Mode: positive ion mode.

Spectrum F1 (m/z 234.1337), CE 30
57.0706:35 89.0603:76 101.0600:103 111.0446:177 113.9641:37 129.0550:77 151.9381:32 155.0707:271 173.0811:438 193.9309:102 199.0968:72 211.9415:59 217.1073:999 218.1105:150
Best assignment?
Composition C10H20NO5+; not identified further. Estimated probability 1.00. tR 928 s.
Peaks: 217.1073: C10H17O5+ loss of NH3; 199.0968: C10H15O4+ loss of H2O + NH3; 173.0811: C8H13O4+ loss of C2H7NO; 155.0707: C8H11O3+ loss of C2H9NO2; 129.0550: C6H9O3+; 111.0446: C6H7O2+; 101.0600: C5H9O2+; 89.0603: C4H9O2+

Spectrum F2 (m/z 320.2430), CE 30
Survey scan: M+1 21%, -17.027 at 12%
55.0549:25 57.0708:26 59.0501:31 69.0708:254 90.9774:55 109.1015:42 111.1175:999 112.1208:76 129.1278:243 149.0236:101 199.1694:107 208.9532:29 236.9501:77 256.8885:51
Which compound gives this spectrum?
Likely formula C16H30O5 ([M+NH4]+, ion C16H34NO5+). Estimated probability 0.96. tR 933 s.
Peaks: 199.1694: C12H23O2+; 129.1278: C8H17O+; 111.1175: C8H15+; 109.1015: C8H13+; 69.0708: C5H9+

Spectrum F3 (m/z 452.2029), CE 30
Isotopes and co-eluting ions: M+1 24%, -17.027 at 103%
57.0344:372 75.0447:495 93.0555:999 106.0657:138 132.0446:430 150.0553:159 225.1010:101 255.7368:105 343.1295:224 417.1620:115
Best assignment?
Likely formula C21H26N2O8 ([M+NH4]+, ion C21H30N3O8+). Class: Benzene and substituted derivatives. Estimated probability 0.95. tR 939 s.
Chance of each structure for C21H26N2O8 [M+NH4]+: O=C(Nc1ccc(Cc2ccc(NC(=O)OCC(O)CO)cc2)cc1)OCC(O)CO (in silico) (21%); O=C(Nc1ccc(Cc2ccc(NC(=O)OC(CO)CO)cc2)cc1)OC(CO)CO (6%); none of these (73%)
Peaks: 343.1295: C18H19N2O5+; 225.1010: C11H15NO4+•; 150.0553: C8H8NO2+; 132.0446: C8H6NO+; 106.0657: C7H8N+; 93.0555: C3H9O3+; 75.0447: C3H7O2+; 57.0344: C3H5O+

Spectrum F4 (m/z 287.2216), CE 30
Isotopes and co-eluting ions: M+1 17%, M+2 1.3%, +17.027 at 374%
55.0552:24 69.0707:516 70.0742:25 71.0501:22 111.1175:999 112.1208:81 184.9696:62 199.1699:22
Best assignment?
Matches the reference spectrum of 2,2,4-Trimethyl-1,3-pentadienol diisobutyrate. Formula C16H30O4, ion [M+H]+, structure C(OC(=O)C(C)C)C(C)(C)C(OC(=O)C(C)C)C(C)C. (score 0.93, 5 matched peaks). tR 942 s.
Peaks: 111.1175: C8H15+; 71.0501: C4H7O+ (*C(=O)C(C)C); 69.0707: C5H9+; 55.0552: C4H7+

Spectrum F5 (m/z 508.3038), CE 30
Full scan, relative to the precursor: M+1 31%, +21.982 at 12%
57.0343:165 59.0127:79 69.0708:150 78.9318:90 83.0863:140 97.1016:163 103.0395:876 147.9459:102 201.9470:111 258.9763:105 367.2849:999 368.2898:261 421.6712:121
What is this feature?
Composition C24H47NO8P+; not identified further. Class: Glycerophospholipids. Estimated probability 0.98. tR 942 s.
Peaks: 367.2849: C22H39O4+; 103.0395: C4H7O3+; 97.1016: C7H13+; 83.0863: C6H11+; 69.0708: C5H9+; 59.0127: C2H3O2+; 57.0343: C3H5O+

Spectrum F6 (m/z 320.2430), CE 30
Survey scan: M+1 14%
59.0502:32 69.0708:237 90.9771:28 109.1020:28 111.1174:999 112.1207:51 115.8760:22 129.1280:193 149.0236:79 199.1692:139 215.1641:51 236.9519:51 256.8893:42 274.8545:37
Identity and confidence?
Likely formula C16H30O5 ([M+NH4]+, ion C16H34NO5+). Estimated probability 0.96. tR 952 s.
Peaks: 215.1641: C12H23O3+; 199.1692: C12H23O2+; 129.1280: C8H17O+; 111.1174: C8H15+; 69.0708: C5H9+

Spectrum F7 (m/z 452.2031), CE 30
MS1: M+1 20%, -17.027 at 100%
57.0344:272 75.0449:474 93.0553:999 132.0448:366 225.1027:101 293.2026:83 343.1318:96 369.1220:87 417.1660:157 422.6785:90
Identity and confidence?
Likely formula C21H26N2O8 ([M+NH4]+, ion C21H30N3O8+). Class: Benzene and substituted derivatives. Estimated probability 0.93. tR 956 s.
Chance of each structure for C21H26N2O8 [M+NH4]+: O=C(Nc1ccc(Cc2ccc(NC(=O)OCC(O)CO)cc2)cc1)OCC(O)CO (in silico) (21%); O=C(Nc1ccc(Cc2ccc(NC(=O)OC(CO)CO)cc2)cc1)OC(CO)CO (6%); none of these (73%)
Peaks: 417.1660: C21H25N2O7+ loss of H2O + NH3; 293.2026: C20H25N2+; 225.1027: C14H13N2O+; 132.0448: C8H6NO+; 93.0553: C3H9O3+; 75.0449: C3H7O2+; 57.0344: C3H5O+

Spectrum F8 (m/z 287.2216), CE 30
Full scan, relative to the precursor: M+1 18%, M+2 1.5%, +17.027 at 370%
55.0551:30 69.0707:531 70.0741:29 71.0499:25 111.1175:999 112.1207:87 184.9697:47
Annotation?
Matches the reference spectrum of 2,2,4-Trimethyl-1,3-pentadienol diisobutyrate. Formula C16H30O4, ion [M+H]+, structure CC(C)C(=O)OCC(C)(C)C(OC(=O)C(C)C)C(C)C. Compound class: Carboxylic acids and derivatives. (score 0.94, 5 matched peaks). tR 960 s.
Peaks: 111.1175: C8H15+; 71.0499: C4H7O+ (*C(=O)C(C)C); 69.0707: C5H9+; 55.0551: C4H7+

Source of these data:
Organism listed for the study: Reticulitermes speratus
Acquired on: Q Exactive
Run details: organism: Reticulitermes speratus; tissue: Soldier midgut content; isolate: SMC_MT552
Repository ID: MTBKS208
